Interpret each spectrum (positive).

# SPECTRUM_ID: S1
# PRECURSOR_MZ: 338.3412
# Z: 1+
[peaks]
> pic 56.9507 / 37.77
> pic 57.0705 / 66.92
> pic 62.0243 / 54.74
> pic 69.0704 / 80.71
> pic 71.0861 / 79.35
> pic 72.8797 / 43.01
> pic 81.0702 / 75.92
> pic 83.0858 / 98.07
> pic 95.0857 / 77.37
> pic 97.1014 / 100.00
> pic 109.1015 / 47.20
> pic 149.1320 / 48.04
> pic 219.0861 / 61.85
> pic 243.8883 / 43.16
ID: Composition C22H44NO+; not identified further. tR 24.3 min. Energy setting: 30.
Peaks: 57.0705: C4H9+ | 69.0704: C5H9+ | 71.0861: C5H11+ | 81.0702: C6H9+ | 83.0858: C6H11+ | 95.0857: C7H11+ | 97.1014: C7H13+ | 109.1015: C8H13+ | 149.1320: C11H17+

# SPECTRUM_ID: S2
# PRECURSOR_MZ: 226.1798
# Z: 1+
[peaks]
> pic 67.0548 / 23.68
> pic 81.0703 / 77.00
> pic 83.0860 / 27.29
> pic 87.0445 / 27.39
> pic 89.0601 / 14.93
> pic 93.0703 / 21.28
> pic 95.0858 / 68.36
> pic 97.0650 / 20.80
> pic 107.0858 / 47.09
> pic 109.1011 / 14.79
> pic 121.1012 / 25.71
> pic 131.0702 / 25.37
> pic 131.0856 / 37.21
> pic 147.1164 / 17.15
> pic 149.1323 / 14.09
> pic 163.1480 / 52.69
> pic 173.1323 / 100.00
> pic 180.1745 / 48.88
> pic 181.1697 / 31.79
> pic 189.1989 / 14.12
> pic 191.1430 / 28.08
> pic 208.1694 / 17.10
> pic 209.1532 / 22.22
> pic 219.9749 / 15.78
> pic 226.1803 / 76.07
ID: Composition C13H24NO2+; not identified further. tR 24.4 min. Energy setting: 30.
Peaks: 67.0548: C5H7+ | 81.0703: C6H9+ | 83.0860: C6H11+ | 87.0445: C4H7O2+ | 93.0703: C7H9+ | 95.0858: C7H11+ | 97.0650: C6H9O+ | 107.0858: C8H11+ | 109.1011: C8H13+ | 121.1012: C9H13+ | 131.0856: C10H11+ | 147.1164: C11H15+ | 149.1323: C11H17+ | 163.1480: C12H19+ | 173.1323: C13H17+ | 180.1745: C12H22N+ | 191.1430: C13H19O+ | 208.1694: C13H22NO+ | 209.1532: C13H21O2+ | 226.1803: precursor

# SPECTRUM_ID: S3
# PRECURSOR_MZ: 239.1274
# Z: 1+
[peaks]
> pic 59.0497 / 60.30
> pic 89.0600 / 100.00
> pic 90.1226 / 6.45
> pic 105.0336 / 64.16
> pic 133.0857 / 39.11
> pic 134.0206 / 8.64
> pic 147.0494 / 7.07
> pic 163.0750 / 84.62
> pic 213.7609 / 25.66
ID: Likely formula C13H18O4 ([M+H]+, ion C13H19O4+). tR 24.4 min. Energy setting: 30.
Peaks: 59.0497: C3H7O+ | 89.0600: C4H9O2+ | 105.0336: C7H5O+ | 133.0857: C6H13O3+ | 163.0750: C10H11O2+
Chance of each structure for C13H18O4 [M+H]+: 2-[2-(2-methoxyethoxy)ethoxy]-1-phenylethanone, COCCOCCOCC(=O)c1ccccc1 (0.14) | 1-(2-hydroxypropoxy)propan-2-yl benzoate, CC(O)COCC(C)OC(=O)c1ccccc1 (0.09) | none of these (0.77)

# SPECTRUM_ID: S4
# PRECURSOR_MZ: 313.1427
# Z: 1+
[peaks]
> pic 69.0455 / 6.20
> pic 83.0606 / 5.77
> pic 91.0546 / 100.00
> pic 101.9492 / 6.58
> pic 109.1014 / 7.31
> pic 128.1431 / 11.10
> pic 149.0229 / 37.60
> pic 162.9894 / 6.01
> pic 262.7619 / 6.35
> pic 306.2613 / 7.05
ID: Benzyl butyl phthalate, CCCCOC(=O)c1ccccc1C(=O)OCc1ccccc1 or a close isomer (C19H20O4, [M+H]+). Likely class: Benzene and substituted derivatives. tR 24.5 min. Energy setting: 30.
Peaks: 91.0546: C7H7+ | 109.1014: C8H13+ | 149.0229: C8H5O3+
Chance of each structure for C19H20O4 [M+H]+: Benzyl butyl phthalate, CCCCOC(=O)c1ccccc1C(=O)OCc1ccccc1 (0.45) | none of these (0.55)

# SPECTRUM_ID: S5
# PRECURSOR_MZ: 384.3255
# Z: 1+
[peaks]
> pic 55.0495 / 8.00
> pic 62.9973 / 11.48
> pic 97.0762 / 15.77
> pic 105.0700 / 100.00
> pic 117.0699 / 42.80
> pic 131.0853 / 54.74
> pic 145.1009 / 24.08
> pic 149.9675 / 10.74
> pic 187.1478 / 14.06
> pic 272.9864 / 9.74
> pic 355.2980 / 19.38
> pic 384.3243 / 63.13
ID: Composition C26H42NO+; not identified further. tR 24.5 min. Energy setting: 30.
Peaks: 105.0700: C8H9+ | 117.0699: C9H9+ | 131.0853: C10H11+ | 145.1009: C11H13+ | 187.1478: C14H19+ | 384.3243: precursor

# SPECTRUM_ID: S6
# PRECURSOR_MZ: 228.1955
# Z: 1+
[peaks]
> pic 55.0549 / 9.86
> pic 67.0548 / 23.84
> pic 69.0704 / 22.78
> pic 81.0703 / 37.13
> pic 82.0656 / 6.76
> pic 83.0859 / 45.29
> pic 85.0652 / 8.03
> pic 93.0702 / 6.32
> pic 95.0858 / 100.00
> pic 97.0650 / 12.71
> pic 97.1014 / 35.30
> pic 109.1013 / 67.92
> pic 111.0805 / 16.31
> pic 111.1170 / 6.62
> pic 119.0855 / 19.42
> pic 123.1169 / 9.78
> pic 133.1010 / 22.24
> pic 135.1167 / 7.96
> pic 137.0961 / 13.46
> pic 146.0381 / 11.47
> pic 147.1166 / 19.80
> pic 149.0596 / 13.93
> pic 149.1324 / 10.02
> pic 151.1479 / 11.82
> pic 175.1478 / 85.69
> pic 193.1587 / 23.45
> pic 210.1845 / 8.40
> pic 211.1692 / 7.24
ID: Composition C13H26NO2+; not identified further. Likely class: Fatty Acyls. tR 24.5 min. Energy setting: 30.
Peaks: 55.0549: C4H7+ | 67.0548: C5H7+ | 69.0704: C5H9+ | 81.0703: C6H9+ | 82.0656: C5H8N+ | 83.0859: C6H11+ | 85.0652: C5H9O+ | 93.0702: C7H9+ | 95.0858: C7H11+ | 97.0650: C6H9O+ | 97.1014: C7H13+ | 109.1013: C8H13+ | 111.0805: C7H11O+ | 111.1170: C8H15+ | 119.0855: C9H11+ | 123.1169: C9H15+ | 133.1010: C10H13+ | 135.1167: C10H15+ | 147.1166: C11H15+ | 149.1324: C11H17+ | 151.1479: C11H19+ | 175.1478: C13H19+ | 193.1587: C13H21O+ | 210.1845: C13H24NO+ | 211.1692: C13H23O2+

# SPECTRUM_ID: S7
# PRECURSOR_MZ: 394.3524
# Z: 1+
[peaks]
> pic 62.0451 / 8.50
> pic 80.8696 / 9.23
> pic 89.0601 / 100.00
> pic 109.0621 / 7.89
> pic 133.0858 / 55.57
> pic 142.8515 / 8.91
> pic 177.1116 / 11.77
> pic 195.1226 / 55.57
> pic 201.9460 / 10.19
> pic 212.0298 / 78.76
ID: Likely formula C21H44O5 ([M+NH4]+, ion C21H48NO5+). tR 24.5 min. Energy setting: 30.
Peaks: 195.1226: C8H19O5+
Chance of each structure for C21H44O5 [M+NH4]+: 2-[2-[2-(2-tridecoxyethoxy)ethoxy]ethoxy]ethanol, CCCCCCCCCCCCCOCCOCCOCCOCCO (0.08) | 2-[2-[2-(2-tridecan-7-yloxyethoxy)ethoxy]ethoxy]ethanol, CCCCCCC(CCCCCC)OCCOCCOCCOCCO (0.06) | CCCCCCCCCCCC(C)OCCOCCOCCOCCO (in silico) (0.04) | none of these (0.82)

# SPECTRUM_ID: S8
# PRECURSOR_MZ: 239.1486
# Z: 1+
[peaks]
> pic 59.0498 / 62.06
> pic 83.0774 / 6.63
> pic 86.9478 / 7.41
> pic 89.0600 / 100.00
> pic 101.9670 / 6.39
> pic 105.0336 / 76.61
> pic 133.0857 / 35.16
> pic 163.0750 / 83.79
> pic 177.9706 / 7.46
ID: Composition C10H23O6+; not identified further. Possibly formed in the source. tR 24.6 min. Energy setting: 30.
Peaks: 59.0498: C3H7O+ | 89.0600: C4H9O2+ | 105.0336: C7H5O+ | 133.0857: C6H13O3+

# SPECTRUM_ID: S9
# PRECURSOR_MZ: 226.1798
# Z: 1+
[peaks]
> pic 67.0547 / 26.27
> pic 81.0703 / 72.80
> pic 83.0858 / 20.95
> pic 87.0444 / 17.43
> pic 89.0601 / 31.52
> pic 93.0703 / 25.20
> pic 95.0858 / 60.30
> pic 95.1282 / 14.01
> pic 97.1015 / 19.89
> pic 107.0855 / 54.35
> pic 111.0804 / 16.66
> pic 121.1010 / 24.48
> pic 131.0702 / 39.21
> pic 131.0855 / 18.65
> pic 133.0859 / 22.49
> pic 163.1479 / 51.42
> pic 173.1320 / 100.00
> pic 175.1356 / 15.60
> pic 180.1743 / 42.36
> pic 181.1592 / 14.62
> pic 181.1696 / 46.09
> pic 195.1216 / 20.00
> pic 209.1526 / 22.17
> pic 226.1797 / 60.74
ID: Composition C13H24NO2+; not identified further. tR 24.6 min. Energy setting: 30.
Peaks: 67.0547: C5H7+ | 81.0703: C6H9+ | 83.0858: C6H11+ | 87.0444: C4H7O2+ | 93.0703: C7H9+ | 95.0858: C7H11+ | 97.1015: C7H13+ | 107.0855: C8H11+ | 111.0804: C7H11O+ | 121.1010: C9H13+ | 131.0855: C10H11+ | 163.1479: C12H19+ | 173.1320: C13H17+ | 180.1743: C12H22N+ | 181.1592: C12H21O+ | 226.1797: precursor

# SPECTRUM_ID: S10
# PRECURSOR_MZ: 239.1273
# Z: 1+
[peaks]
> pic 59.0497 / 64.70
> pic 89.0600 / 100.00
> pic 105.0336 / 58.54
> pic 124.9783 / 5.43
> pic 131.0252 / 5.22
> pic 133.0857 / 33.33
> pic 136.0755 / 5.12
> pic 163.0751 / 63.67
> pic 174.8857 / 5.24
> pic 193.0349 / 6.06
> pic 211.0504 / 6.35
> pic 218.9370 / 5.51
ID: Likely formula C13H18O4 ([M+H]+, ion C13H19O4+). tR 24.6 min. Energy setting: 30.
Peaks: 59.0497: C3H7O+ | 89.0600: C4H9O2+ | 105.0336: C7H5O+ | 133.0857: C6H13O3+ | 163.0751: C10H11O2+
Chance of each structure for C13H18O4 [M+H]+: 2-[2-(2-methoxyethoxy)ethoxy]-1-phenylethanone, COCCOCCOCC(=O)c1ccccc1 (0.14) | 1-(2-hydroxypropoxy)propan-2-yl benzoate, CC(O)COCC(C)OC(=O)c1ccccc1 (0.09) | none of these (0.77)

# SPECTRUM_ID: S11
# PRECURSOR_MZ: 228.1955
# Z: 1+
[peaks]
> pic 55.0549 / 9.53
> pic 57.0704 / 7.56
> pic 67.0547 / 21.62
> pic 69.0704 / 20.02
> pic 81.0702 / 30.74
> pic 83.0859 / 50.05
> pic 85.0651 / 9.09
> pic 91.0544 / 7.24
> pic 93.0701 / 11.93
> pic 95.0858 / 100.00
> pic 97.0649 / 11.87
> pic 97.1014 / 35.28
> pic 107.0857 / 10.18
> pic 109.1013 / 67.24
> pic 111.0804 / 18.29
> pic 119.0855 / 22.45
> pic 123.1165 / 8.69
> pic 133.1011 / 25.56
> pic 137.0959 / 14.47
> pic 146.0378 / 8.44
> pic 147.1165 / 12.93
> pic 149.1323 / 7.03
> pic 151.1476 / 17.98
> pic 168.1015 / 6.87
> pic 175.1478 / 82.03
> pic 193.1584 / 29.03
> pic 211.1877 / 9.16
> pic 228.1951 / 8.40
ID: Composition C13H26NO2+; not identified further. Likely class: Fatty Acyls. tR 24.6 min. Energy setting: 30.
Peaks: 55.0549: C4H7+ | 57.0704: C4H9+ | 67.0547: C5H7+ | 69.0704: C5H9+ | 81.0702: C6H9+ | 83.0859: C6H11+ | 85.0651: C5H9O+ | 91.0544: C7H7+ | 93.0701: C7H9+ | 95.0858: C7H11+ | 97.0649: C6H9O+ | 97.1014: C7H13+ | 107.0857: C8H11+ | 109.1013: C8H13+ | 111.0804: C7H11O+ | 119.0855: C9H11+ | 123.1165: C9H15+ | 133.1011: C10H13+ | 147.1165: C11H15+ | 149.1323: C11H17+ | 151.1476: C11H19+ | 175.1478: C13H19+ | 193.1584: C13H21O+ | 228.1951: precursor

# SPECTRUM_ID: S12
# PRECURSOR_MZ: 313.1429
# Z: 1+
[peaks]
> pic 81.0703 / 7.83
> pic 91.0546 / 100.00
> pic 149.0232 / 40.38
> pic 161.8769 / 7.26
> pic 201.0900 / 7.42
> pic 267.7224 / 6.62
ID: Composition C19H21O4+; not identified further. Likely class: Benzene and substituted derivatives. tR 24.6 min. Energy setting: 30.
Peaks: 81.0703: C6H9+ | 91.0546: C7H7+ | 149.0232: C8H5O3+

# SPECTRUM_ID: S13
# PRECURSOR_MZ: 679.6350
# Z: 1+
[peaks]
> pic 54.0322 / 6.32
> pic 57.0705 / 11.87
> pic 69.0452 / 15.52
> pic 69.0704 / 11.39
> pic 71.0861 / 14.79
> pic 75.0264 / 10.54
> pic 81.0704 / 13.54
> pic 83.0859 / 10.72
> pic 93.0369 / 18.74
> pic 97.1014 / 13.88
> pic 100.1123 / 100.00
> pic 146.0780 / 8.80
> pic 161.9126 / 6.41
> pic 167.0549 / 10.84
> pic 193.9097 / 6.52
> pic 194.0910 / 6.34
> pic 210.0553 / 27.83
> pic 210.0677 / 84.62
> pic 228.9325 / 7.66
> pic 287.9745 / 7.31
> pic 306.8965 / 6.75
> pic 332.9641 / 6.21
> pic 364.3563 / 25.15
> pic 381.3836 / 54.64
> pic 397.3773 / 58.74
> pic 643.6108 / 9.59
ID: Composition C42H83N2O4+; not identified further. tR 24.7 min. Energy setting: 30.
Peaks: 57.0705: C4H9+ | 69.0452: C3H5N2+ | 69.0704: C5H9+ | 71.0861: C5H11+ | 81.0704: C6H9+ | 83.0859: C6H11+ | 97.1014: C7H13+ | 100.1123: C6H14N+ | 381.3836: C24H49N2O+

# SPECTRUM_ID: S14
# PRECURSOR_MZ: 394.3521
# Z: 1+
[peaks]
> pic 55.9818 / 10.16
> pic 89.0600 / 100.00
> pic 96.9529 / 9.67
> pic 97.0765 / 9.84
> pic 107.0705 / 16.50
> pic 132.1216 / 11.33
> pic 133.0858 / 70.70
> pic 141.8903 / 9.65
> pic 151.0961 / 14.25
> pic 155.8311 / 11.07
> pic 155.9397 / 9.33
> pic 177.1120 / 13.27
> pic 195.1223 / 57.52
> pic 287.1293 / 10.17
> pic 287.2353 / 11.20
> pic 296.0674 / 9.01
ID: Likely formula C21H44O5 ([M+NH4]+, ion C21H48NO5+). Likely class: Organooxygen compounds. tR 24.7 min. Energy setting: 30.
Peaks: 107.0705: C4H11O3+ | 151.0961: C6H15O4+ | 195.1223: C8H19O5+
Chance of each structure for C21H44O5 [M+NH4]+: 2-[2-[2-(2-tridecoxyethoxy)ethoxy]ethoxy]ethanol, CCCCCCCCCCCCCOCCOCCOCCOCCO (0.09) | 2-[2-[2-(2-tridecan-7-yloxyethoxy)ethoxy]ethoxy]ethanol, CCCCCCC(CCCCCC)OCCOCCOCCOCCO (0.06) | CCCCCCCCCCCC(C)OCCOCCOCCOCCO (in silico) (0.04) | none of these (0.81)

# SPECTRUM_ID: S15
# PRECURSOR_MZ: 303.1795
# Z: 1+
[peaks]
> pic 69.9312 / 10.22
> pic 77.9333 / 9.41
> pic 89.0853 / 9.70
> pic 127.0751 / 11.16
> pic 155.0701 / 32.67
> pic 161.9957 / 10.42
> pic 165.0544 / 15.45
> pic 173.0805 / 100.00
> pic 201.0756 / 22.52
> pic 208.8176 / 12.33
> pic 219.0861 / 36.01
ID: Likely formula C15H26O6 ([M+H]+, ion C15H27O6+). tR 24.7 min. Energy setting: 30.
Peaks: 127.0751: C7H11O2+ | 155.0701: C8H11O3+ | 165.0544: C9H9O3+ | 173.0805: C8H13O4+ | 201.0756: C9H13O5+ | 219.0861: C9H15O6+

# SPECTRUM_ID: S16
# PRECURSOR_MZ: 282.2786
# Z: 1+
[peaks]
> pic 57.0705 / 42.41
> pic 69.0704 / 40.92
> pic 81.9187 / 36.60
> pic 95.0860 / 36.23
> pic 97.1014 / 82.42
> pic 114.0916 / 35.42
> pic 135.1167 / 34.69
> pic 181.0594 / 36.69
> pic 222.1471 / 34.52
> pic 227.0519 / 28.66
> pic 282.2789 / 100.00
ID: Composition C18H36NO+; not identified further. tR 24.7 min. Energy setting: 30.
Peaks: 57.0705: C4H9+ | 69.0704: C5H9+ | 95.0860: C7H11+ | 97.1014: C7H13+ | 114.0916: C6H12NO+ | 135.1167: C10H15+ | 282.2789: precursor

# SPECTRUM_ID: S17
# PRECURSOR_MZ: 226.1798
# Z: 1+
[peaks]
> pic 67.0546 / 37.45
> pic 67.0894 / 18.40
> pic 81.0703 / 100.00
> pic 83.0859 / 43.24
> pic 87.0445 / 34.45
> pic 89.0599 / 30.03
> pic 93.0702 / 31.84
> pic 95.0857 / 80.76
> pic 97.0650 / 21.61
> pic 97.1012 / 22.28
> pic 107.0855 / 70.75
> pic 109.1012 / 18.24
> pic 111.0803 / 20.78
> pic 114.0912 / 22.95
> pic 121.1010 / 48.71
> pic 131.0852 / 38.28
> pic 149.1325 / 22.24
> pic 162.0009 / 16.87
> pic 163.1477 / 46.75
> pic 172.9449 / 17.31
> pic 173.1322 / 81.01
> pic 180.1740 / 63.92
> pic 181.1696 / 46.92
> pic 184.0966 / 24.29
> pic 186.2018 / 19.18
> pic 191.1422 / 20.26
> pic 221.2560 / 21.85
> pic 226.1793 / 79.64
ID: Composition C13H24NO2+; not identified further. tR 24.8 min. Energy setting: 30.
Peaks: 67.0546: C5H7+ | 81.0703: C6H9+ | 83.0859: C6H11+ | 87.0445: C4H7O2+ | 93.0702: C7H9+ | 95.0857: C7H11+ | 97.0650: C6H9O+ | 97.1012: C7H13+ | 107.0855: C8H11+ | 109.1012: C8H13+ | 111.0803: C7H11O+ | 114.0912: C6H12NO+ | 121.1010: C9H13+ | 131.0852: C10H11+ | 149.1325: C11H17+ | 163.1477: C12H19+ | 173.1322: C13H17+ | 180.1740: C12H22N+ | 226.1793: precursor

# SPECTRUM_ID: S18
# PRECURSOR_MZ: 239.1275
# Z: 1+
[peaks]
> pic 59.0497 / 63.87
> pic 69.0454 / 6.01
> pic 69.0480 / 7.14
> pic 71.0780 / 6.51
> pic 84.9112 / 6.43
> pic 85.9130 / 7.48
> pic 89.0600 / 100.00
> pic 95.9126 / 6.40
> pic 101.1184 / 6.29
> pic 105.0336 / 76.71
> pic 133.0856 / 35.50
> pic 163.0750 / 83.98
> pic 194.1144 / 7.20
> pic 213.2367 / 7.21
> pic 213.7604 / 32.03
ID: Likely formula C13H18O4 ([M+H]+, ion C13H19O4+). tR 24.8 min. Energy setting: 30.
Peaks: 59.0497: C3H7O+ | 89.0600: C4H9O2+ | 105.0336: C7H5O+ | 133.0856: C6H13O3+ | 163.0750: C10H11O2+
Chance of each structure for C13H18O4 [M+H]+: 2-[2-(2-methoxyethoxy)ethoxy]-1-phenylethanone, COCCOCCOCC(=O)c1ccccc1 (0.14) | 1-(2-hydroxypropoxy)propan-2-yl benzoate, CC(O)COCC(C)OC(=O)c1ccccc1 (0.09) | none of these (0.77)

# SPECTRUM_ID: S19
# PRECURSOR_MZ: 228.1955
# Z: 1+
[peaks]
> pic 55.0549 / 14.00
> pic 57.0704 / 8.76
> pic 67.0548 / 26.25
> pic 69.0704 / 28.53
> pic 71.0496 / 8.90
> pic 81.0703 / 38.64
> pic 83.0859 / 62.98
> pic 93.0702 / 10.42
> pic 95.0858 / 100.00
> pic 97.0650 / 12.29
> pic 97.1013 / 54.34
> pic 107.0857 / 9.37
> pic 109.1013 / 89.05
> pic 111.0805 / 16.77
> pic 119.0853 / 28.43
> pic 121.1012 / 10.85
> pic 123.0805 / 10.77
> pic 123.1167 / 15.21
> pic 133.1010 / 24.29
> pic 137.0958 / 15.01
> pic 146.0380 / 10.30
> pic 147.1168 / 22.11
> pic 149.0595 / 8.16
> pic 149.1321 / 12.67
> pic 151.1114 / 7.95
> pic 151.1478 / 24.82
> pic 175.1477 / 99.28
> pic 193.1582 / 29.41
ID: Composition C13H26NO2+; not identified further. Likely class: Fatty Acyls. tR 24.8 min. Energy setting: 30.
Peaks: 55.0549: C4H7+ | 57.0704: C4H9+ | 67.0548: C5H7+ | 69.0704: C5H9+ | 71.0496: C4H7O+ | 81.0703: C6H9+ | 83.0859: C6H11+ | 93.0702: C7H9+ | 95.0858: C7H11+ | 97.0650: C6H9O+ | 97.1013: C7H13+ | 107.0857: C8H11+ | 109.1013: C8H13+ | 111.0805: C7H11O+ | 119.0853: C9H11+ | 121.1012: C9H13+ | 123.0805: C8H11O+ | 123.1167: C9H15+ | 133.1010: C10H13+ | 147.1168: C11H15+ | 149.1321: C11H17+ | 151.1114: C10H15O+ | 151.1478: C11H19+ | 175.1477: C13H19+ | 193.1582: C13H21O+

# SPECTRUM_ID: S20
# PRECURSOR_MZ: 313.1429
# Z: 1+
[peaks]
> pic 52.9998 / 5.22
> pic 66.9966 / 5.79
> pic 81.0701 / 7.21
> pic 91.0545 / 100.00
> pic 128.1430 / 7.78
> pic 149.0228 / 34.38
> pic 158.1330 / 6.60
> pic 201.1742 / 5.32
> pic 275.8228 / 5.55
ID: Benzyl butyl phthalate, CCCCOC(=O)c1ccccc1C(=O)OCc1ccccc1 or a close isomer (C19H20O4, [M+H]+). Likely class: Benzene and substituted derivatives. tR 24.8 min. Energy setting: 30.
Peaks: 81.0701: C6H9+ | 91.0545: C7H7+ | 149.0228: C8H5O3+
Chance of each structure for C19H20O4 [M+H]+: Benzyl butyl phthalate, CCCCOC(=O)c1ccccc1C(=O)OCc1ccccc1 (0.46) | none of these (0.54)

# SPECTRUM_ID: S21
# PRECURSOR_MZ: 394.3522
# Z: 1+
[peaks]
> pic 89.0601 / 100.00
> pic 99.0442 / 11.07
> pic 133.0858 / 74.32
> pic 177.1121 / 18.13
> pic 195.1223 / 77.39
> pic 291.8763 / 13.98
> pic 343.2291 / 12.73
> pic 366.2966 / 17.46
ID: Likely formula C21H44O5 ([M+NH4]+, ion C21H48NO5+). Likely class: Organooxygen compounds. tR 24.9 min. Energy setting: 30.
Peaks: 99.0442: C5H7O2+ | 195.1223: C8H19O5+
Chance of each structure for C21H44O5 [M+NH4]+: 2-[2-[2-(2-tridecoxyethoxy)ethoxy]ethoxy]ethanol, CCCCCCCCCCCCCOCCOCCOCCOCCO (0.09) | 2-[2-[2-(2-tridecan-7-yloxyethoxy)ethoxy]ethoxy]ethanol, CCCCCCC(CCCCCC)OCCOCCOCCOCCO (0.06) | CCCCCCCCCCCC(C)OCCOCCOCCOCCO (in silico) (0.04) | none of these (0.81)

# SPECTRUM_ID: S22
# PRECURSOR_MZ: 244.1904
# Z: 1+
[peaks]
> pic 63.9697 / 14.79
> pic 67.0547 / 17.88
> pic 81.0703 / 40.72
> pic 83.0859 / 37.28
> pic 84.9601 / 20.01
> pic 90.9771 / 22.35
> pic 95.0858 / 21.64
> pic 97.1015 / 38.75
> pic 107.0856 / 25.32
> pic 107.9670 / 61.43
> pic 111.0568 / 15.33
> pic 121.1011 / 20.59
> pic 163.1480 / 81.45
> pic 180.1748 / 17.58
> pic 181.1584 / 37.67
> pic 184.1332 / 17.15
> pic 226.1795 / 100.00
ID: Likely formula C13H25NO3 ([M+H]+, ion C13H26NO3+). tR 24.9 min. Energy setting: 30.
Peaks: 67.0547: C5H7+ | 81.0703: C6H9+ | 83.0859: C6H11+ | 95.0858: C7H11+ | 97.1015: C7H13+ | 107.0856: C8H11+ | 121.1011: C9H13+ | 163.1480: C12H19+ | 180.1748: C12H22N+ | 181.1584: C12H21O+ | 184.1332: C10H18NO2+ | 226.1795: C13H24NO2+
Chance of each structure for C13H25NO3 [M+H]+: 13-amino-13-oxotridecanoic acid, NC(=O)CCCCCCCCCCCC(=O)O (in silico) (0.12) | none of these (0.88)

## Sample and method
MS platform: Thermo Q Exactive HF-X Orbitrap
Run type: pooled QC
Method: reversed phase C30, polarity switching
Sample: chromatography: Reversed phase; Thermo Accucore C30 (150 x 2.1 mm, 2.6 µm); material: Blood (plasma); sample source: Plasma VLDL Fraction; sec fraction: QC Pool
Project: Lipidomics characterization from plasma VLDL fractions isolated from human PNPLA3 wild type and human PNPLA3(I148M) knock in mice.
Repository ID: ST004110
